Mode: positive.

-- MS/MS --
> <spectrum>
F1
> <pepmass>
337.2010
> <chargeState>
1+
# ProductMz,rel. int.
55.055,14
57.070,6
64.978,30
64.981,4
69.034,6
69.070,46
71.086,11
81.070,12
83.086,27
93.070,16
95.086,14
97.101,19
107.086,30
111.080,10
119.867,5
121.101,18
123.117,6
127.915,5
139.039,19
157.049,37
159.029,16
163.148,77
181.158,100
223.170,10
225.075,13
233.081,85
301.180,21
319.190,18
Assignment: The ion is C19H29O5+. Retention 642 s.
Assigned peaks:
- 55.055 C4H7+
- 57.070 C4H9+
- 69.034 C4H5O+
- 69.070 C5H9+
- 71.086 C5H11+
- 81.070 C6H9+
- 83.086 C6H11+
- 93.070 C7H9+
- 95.086 C7H11+
- 97.101 C7H13+
- 107.086 C8H11+
- 111.080 C7H11O+
- 121.101 C9H13+
- 123.117 C9H15+
- 139.039 C7H7O3+ (C12H22O2 lost)
- 157.049 C7H9O4+ (C12H20O lost)
- 159.029 C6H7O5+ (C13H22 lost)
- 163.148 C12H19+ (C7H10O5 lost)
- 181.158 C12H21O+ (C7H8O4 lost)
- 223.170 C14H23O2+ (C5H6O3 lost)
- 225.075 C11H13O5+ (C8H16 lost)
- 301.180 C19H25O3+ (2 H2O lost)
- 319.190 C19H27O4+ (H2O lost)

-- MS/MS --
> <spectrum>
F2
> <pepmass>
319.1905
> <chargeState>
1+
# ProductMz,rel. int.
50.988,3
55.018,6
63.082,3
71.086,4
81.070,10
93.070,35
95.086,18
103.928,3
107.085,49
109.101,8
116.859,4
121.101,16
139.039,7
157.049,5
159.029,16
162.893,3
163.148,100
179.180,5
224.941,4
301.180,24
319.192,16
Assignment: The ion is C19H27O4+. Retention 643 s.
Assigned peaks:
- 55.018 C3H3O+
- 71.086 C5H11+
- 81.070 C6H9+
- 93.070 C7H9+
- 95.086 C7H11+
- 107.085 C8H11+
- 109.101 C8H13+
- 121.101 C9H13+ (C10H14O4 lost)
- 139.039 C7H7O3+ (C12H20O lost)
- 157.049 C7H9O4+ (C12H18 lost)
- 163.148 C12H19+ (C7H8O4 lost)
- 179.180 C13H23+ (C6H4O4 lost)
- 301.180 C19H25O3+ (H2O lost)
- 319.192 precursor

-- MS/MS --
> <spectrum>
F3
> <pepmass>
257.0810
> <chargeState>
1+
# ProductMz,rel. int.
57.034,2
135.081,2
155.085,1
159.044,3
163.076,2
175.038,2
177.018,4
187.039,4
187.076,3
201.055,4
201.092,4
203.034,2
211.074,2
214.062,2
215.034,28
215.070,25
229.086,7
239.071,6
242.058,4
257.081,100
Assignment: The ion is C15H13O4+. Retention 659 s.
Assigned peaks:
- 57.034 C3H5O+
- 155.085 C12H11+ (C3H2O4 lost)
- 159.044 C10H7O2+ (C5H6O2 lost)
- 175.038 C10H7O3+ (C5H6O lost)
- 177.018 C9H5O4+ (C6H8 lost)
- 187.039 C11H7O3+ (C4H6O lost)
- 187.076 C12H11O2+ (C3H2O2 lost)
- 201.055 C12H9O3+ (C3H4O lost)
- 201.092 C13H13O2+ (C2O2 lost)
- 203.034 C11H7O4+ (C4H6 lost)
- 211.074 C14H11O2+ (CH2O2 lost)
- 215.034 C12H7O4+ (C3H6 lost)
- 215.070 C13H11O3+ (C2H2O lost)
- 229.086 C14H13O3+ (CO lost)
- 239.071 C15H11O3+ (H2O lost)
- 242.058 C14H10O4+•
- 257.081 precursor

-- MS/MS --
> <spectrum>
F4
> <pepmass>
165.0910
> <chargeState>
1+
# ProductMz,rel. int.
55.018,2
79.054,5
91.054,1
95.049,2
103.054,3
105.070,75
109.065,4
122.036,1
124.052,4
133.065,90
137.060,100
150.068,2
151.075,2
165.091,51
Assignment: C10H12O2, seen as [M+H]+. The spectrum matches Isoeugenol, CC=Cc1ccc(O)c(OC)c1 (MSI level 2). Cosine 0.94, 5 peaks. Retention 661 s.
Assigned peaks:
- 105.070 C8H9+ (C2H4O2 lost)
- 109.065 C7H9O+ (C3H4O lost)
- 133.065 C9H9O+ (CH4O lost)
- 137.060 C8H9O2+ (C2H4 lost)
- 165.091 precursor

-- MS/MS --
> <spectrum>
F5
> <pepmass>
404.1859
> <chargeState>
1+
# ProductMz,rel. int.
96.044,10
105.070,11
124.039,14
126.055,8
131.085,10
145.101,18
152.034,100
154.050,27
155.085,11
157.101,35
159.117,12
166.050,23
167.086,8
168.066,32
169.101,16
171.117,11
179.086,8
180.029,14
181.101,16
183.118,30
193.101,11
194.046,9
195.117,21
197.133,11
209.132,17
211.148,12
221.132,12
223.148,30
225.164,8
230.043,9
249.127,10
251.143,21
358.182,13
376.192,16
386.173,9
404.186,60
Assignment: C25H26NO4+ fits the precursor and fragments; [M+H]+ of C25H25NO4. Structure not assigned. Retention 666 s.
Assigned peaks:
- 96.044 C5H6NO+
- 105.070 C8H9+
- 124.039 C6H6NO2+
- 126.055 C6H8NO2+
- 131.085 C10H11+
- 145.101 C11H13+
- 152.034 C7H6NO3+
- 154.050 C7H8NO3+
- 155.085 C12H11+
- 157.101 C12H13+
- 159.117 C12H15+
- 166.050 C8H8NO3+
- 167.086 C13H11+
- 168.066 C8H10NO3+
- 169.101 C13H13+
- 171.117 C13H15+
- 179.086 C14H11+
- 180.029 C8H6NO4+
- 181.101 C14H13+
- 183.118 C14H15+
- 193.101 C15H13+
- 195.117 C15H15+
- 197.133 C15H17+
- 209.132 C16H17+ (C9H9NO4 lost)
- 211.148 C16H19+ (C9H7NO4 lost)
- 221.132 C17H17+ (C8H9NO4 lost)
- 223.148 C17H19+ (C8H7NO4 lost)
- 225.164 C17H21+ (C8H5NO4 lost)
- 249.127 C18H17O+ (C7H9NO3 lost)
- 251.143 C18H19O+ (C7H7NO3 lost)
- 376.192 C24H26NO3+ (CO lost)
- 404.186 precursor

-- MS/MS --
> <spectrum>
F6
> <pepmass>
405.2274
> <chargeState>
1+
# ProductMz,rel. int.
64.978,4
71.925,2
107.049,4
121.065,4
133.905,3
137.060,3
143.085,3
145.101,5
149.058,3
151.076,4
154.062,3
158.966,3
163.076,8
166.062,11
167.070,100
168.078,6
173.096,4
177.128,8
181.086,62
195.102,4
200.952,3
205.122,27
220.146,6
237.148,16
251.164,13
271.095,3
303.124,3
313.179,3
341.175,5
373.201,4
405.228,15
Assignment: Ion C23H33O6+, likely [M+H]+ of C23H32O6; structure open. Class: Dibenzylbutane lignans. Retention 676 s.
Assigned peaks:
- 107.049 C7H7O+
- 145.101 C11H13+
- 151.076 C9H11O2+
- 163.076 C10H11O2+
- 166.062 C9H10O3+•
- 167.070 C9H11O3+
- 173.096 C12H13O+
- 177.128 C12H17O+
- 181.086 C10H13O3+
- 205.122 C13H17O2+
- 237.148 C14H21O3+ (C9H12O3 lost)
- 251.164 C15H23O3+ (C8H10O3 lost)
- 341.175 C21H25O4+ (C2H8O2 lost)
- 405.228 precursor
Structure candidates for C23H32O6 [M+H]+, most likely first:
- COc1cc(CC(C)C(C)Cc2cc(OC)c(OC)c(OC)c2)cc(O)c1OC (in silico): 15%
- COc1cc(CC(C)C(C)Cc2cc(OC)c(OC)c(OC)c2)cc(OC)c1O (in silico): 6%
- something else: 79%

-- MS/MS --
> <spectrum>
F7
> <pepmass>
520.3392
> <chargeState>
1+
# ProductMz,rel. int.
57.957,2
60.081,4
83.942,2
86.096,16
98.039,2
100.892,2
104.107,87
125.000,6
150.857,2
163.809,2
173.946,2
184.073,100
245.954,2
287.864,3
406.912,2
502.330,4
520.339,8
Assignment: lysophosphatidylcholine; LPC 18:2; C26H50NO7P; [M+H]+. Double-bond position and branching are not determined. Retention 680 s.
Assigned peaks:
- 60.081 C3H10N+
- 86.096 C5H12N+
- 104.107 C5H14NO+
- 125.000 C2H6O4P+
- 184.073 C5H15NO4P+
- 520.339 precursor

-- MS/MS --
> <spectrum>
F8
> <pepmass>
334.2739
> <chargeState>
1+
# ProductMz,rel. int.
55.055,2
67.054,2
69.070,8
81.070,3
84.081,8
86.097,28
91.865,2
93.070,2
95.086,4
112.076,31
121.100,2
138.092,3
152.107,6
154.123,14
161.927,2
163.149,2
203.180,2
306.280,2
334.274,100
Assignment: The ion is C21H36NO2+. Retention 682 s.
Assigned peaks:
- 55.055 C4H7+
- 67.054 C5H7+
- 69.070 C5H9+
- 81.070 C6H9+
- 84.081 C5H10N+
- 86.097 C5H12N+
- 93.070 C7H9+
- 95.086 C7H11+
- 112.076 C6H10NO+
- 121.100 C9H13+
- 138.092 C8H12NO+ (C13H24O lost)
- 152.107 C9H14NO+ (C12H22O lost)
- 154.123 C9H16NO+ (C12H20O lost)
- 163.149 C12H19+ (C9H17NO2 lost)
- 203.180 C15H23+ (C6H13NO2 lost)
- 306.280 C20H36NO+ (CO lost)
- 334.274 precursor

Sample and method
Instrument: Q Exactive
This injection: run type: standard; method: ddMS2 collision energy 20 eV with in-source fragmentation; material: NIH natural products library pooled plates 8, 10, 18, 20, 28
Project: IIN - Benchmarking dataset - NIH Natural Products - Dilutions and in-source fragmentation experiments
Accession: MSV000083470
